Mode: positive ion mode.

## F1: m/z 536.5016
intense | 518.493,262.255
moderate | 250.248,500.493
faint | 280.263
Likely formula C34H65NO3 ([M+H]+, ion C34H66NO3+). Likely class: Sphingolipids. Confidence 0.99. RT 316 s.
Peak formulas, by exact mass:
- 518.493: C34H64NO2+
- 280.263: C18H34NO+
- 262.255: C18H32N+

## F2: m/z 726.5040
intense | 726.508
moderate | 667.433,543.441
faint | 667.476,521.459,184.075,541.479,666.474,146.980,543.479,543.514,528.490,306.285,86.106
[M+Na]+ of PC 30:1, C38H74NO8P. Confidence 0.94. RT 322 s.
Peak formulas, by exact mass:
- 726.508: precursor
- 667.433: C35H65NaO8P+
- 543.479: C36H63O3+
- 521.459: C33H61O4+

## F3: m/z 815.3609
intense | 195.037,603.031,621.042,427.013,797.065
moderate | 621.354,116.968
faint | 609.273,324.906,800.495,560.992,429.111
No confident match or formula. RT 322 s.

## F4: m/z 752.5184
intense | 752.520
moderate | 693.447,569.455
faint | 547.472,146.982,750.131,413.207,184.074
Likely formula C40H76NO8P ([M+Na]+, ion C40H76NNaO8P+). Confidence 0.95. RT 334 s.
Peak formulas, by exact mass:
- 752.520: precursor
- 693.447: C37H67NaO8P+
- 146.982: C2H5NaO4P+

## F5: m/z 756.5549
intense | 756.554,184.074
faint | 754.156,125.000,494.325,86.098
Level 3: PC 34:3 | C42H78NO8P | [M+H]+. RT 340 s.
Peak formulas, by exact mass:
- 756.554: precursor
- 184.074: C5H15NO4P+
- 125.000: C2H6O4P+

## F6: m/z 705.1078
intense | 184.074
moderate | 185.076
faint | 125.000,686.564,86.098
Level 4: C21H23F3N6O18 | [M+H]+. RT 346 s.
Peak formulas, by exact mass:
- 184.074: C4H11FN3O4+

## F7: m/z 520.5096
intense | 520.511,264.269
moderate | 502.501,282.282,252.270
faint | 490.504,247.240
The ion is C34H66NO2+. Confidence 1.00. RT 351 s.
Peak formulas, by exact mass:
- 520.511: precursor
- 502.501: C34H64NO+
- 264.269: C18H34N+
- 252.270: C17H34N+

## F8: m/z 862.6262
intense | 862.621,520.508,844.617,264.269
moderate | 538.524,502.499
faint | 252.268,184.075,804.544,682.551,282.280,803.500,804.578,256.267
Hex2Cer 18:1;O2/16:0, C46H87NO13, [M+H]+ (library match). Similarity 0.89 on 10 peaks. RT 355 s.
Peak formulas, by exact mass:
- 862.621: precursor
- 844.617: C46H86NO12+
- 282.280: C18H36NO+
- 264.269: C18H34N+
- 252.268: C17H34N+

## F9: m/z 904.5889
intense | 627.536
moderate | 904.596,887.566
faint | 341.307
Likely formula C47H83O13P ([M+NH4]+, ion C47H87NO13P+). Likely class: Glycerophospholipids. Confidence 0.99. RT 356 s.
Peak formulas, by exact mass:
- 904.596: precursor
- 887.566: C47H84O13P+
- 627.536: C41H71O4+
- 341.307: C21H41O3+

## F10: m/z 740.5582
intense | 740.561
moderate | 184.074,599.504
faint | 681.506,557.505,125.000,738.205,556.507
[M+H]+ of PC O-34:4, C42H78NO7P (rule-based lipid annotation). RT 359 s.
Peak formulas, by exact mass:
- 740.561: precursor
- 599.504: C39H67O4+
- 557.505: C34H70O3P+
- 184.074: C5H15NO4P+

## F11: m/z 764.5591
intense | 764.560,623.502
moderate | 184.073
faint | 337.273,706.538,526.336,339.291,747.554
ether phosphatidylcholine; PC O-36:6; C44H78NO7P; [M+H]+. Sum composition; the individual chains are not resolved. RT 360 s.
Peak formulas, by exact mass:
- 764.560: precursor
- 623.502: C34H72O7P+
- 184.073: C5H15NO4P+

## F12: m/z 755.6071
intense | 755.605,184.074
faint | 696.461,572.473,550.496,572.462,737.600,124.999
Lipid: SM 38:3;O2 (C43H83N2O6P, [M+H]+). RT 361 s.
Peak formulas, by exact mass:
- 755.605: precursor
- 550.496: C31H69NO4P+
- 184.074: C5H15NO4P+

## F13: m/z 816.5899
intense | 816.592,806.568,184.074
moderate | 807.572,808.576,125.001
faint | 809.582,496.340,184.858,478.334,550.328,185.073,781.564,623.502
[M+H]+ of PC O-40:8, C48H82NO7P (rule-based lipid annotation). RT 363 s.
Peak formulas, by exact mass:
- 816.592: precursor
- 496.340: C24H51NO7P+
- 478.334: C31H44NO3+
- 184.074: C5H15NO4P+
- 125.001: C2H6O4P+

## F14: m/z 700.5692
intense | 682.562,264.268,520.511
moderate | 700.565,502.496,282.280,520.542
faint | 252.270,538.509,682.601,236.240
[M+H]+ of HexCer 18:1;O2/16:0, C40H77NO8 (rule-based lipid annotation). RT 369 s.
Peak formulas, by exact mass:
- 682.562: C40H76NO7+
- 520.511: C34H66NO2+
- 282.280: C18H36NO+
- 264.268: C18H34N+
- 252.270: C17H34N+

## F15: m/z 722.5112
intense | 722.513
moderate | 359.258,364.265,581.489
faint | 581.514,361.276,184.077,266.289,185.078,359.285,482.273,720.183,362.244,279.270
The ion is C41H73NO7P+. Confidence 1.00. RT 379 s.
Peak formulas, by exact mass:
- 722.513: precursor
- 364.265: C25H34NO+
- 361.276: C23H37O3+
- 359.258: C23H35O3+
- 279.270: C19H35O+
- 184.077: C12H10NO+

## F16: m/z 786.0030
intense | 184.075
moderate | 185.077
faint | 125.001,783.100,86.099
No annotation. RT 379 s.

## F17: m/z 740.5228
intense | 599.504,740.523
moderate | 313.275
The ion is C41H75NO8P+. Likely class: Glycerophospholipids. Confidence 1.00. RT 381 s.
Peak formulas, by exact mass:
- 740.523: precursor
- 599.504: C39H67O4+
- 313.275: C19H37O3+

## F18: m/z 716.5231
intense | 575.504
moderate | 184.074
The ion is C39H75NO8P+. Confidence 0.95. RT 384 s.
Peak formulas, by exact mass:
- 575.504: C37H67O4+
- 184.074: C5H15NO4P+

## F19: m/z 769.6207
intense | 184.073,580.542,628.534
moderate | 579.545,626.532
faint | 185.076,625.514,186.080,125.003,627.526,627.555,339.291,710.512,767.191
Level 4: C44H86N2O6P+. RT 384 s.
Peak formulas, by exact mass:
- 626.532: C37H73NO4P+
- 184.073: C5H15NO4P+

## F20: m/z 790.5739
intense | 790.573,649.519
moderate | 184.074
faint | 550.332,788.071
ether phosphatidylcholine; PC O-38:7; C46H80NO7P; [M+H]+. RT 384 s.
Peak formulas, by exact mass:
- 790.573: precursor
- 184.074: C5H15NO4P+

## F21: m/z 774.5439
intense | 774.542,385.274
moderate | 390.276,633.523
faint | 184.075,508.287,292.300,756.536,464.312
The ion is C45H77NO7P+. Confidence 1.00. RT 400 s.
Peak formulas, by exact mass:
- 774.542: precursor
- 390.276: C20H41NO4P+
- 184.075: C5H15NO4P+

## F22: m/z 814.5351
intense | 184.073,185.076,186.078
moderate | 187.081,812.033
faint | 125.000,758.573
Formula only (level 4): ion C47H77NO8P+; adduct uncertain. RT 407 s.
Peak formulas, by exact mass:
- 184.073: C5H15NO4P+

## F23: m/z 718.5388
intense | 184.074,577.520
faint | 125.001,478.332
The ion is C39H77NO8P+. Confidence 0.99. RT 409 s.
Peak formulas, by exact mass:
- 577.520: C37H69O4+
- 184.074: C5H15NO4P+

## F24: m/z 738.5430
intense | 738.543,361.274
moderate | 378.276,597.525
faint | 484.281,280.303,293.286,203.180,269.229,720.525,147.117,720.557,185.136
The ion is C42H77NO7P+. Confidence 1.00. RT 414 s.
Peak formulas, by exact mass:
- 738.543: precursor
- 597.525: C40H69O3+
- 378.276: C23H38O4+•
- 361.274: C23H37O3+

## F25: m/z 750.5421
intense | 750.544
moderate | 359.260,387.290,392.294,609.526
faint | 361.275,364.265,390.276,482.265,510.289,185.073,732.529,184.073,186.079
The ion is C43H77NO7P+. Confidence 1.00. RT 417 s.
Peak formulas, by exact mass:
- 750.544: precursor
- 609.526: C41H69O3+
- 392.294: C20H43NO4P+
- 387.290: C25H39O3+
- 364.265: C25H34NO+
- 361.275: C23H37O3+
- 359.260: C23H35O3+
- 184.073: C5H15NO4P+

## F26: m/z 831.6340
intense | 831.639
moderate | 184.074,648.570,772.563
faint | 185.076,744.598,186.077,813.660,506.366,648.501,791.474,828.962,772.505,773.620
The ion is C47H89N2NaO6P+. Confidence 0.91. RT 418 s.
Peak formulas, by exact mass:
- 831.639: precursor
- 772.563: C44H80NNaO6P+

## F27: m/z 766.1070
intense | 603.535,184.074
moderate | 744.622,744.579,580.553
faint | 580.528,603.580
No annotation. RT 419 s.

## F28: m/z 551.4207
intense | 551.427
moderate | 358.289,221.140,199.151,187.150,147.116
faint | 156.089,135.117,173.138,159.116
Not annotated. RT 421 s.

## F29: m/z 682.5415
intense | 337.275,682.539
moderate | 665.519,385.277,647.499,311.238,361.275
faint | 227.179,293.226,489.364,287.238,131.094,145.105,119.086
Ion formula probably C43H72NO5+. RT 426 s.
Peak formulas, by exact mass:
- 682.539: precursor
- 665.519: C43H69O5+
- 385.277: C25H37O3+
- 361.275: C23H37O3+
- 337.275: C21H37O3+
- 311.238: C22H31O+
- 227.179: C17H23+

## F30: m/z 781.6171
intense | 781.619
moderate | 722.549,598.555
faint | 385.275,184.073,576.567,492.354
Likely formula C43H87N2O6P ([M+Na]+, ion C43H87N2NaO6P+). Confidence 0.90. RT 427 s.
Peak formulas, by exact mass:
- 781.619: precursor
- 722.549: C40H78NNaO6P+

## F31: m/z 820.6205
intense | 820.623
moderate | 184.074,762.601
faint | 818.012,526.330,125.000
ether phosphatidylcholine; PC O-40:6; C48H86NO7P; [M+H]+. RT 427 s.
Peak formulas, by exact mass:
- 820.623: precursor
- 184.074: C5H15NO4P+

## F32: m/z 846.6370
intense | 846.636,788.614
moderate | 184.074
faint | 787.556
[M+H]+ of PC O-42:7, C50H88NO7P (rule-based lipid annotation). RT 431 s.
Peak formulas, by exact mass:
- 846.636: precursor
- 788.614: C48H85O6P+•
- 184.074: C5H15NO4P+

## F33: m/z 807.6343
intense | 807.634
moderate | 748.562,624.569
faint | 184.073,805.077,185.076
[M+Na]+ of SM 40:2;O2, C45H89N2O6P. Confidence 0.99. RT 432 s.
Peak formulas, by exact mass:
- 807.634: precursor
- 748.562: C42H80NNaO6P+
- 624.569: C40H75NNaO2+

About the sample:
Study organism: Homo sapiens/Rattus norvegicus
Study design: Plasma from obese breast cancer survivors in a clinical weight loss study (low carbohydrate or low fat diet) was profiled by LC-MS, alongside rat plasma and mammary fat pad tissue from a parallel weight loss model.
Method: QTOF positive mode
Data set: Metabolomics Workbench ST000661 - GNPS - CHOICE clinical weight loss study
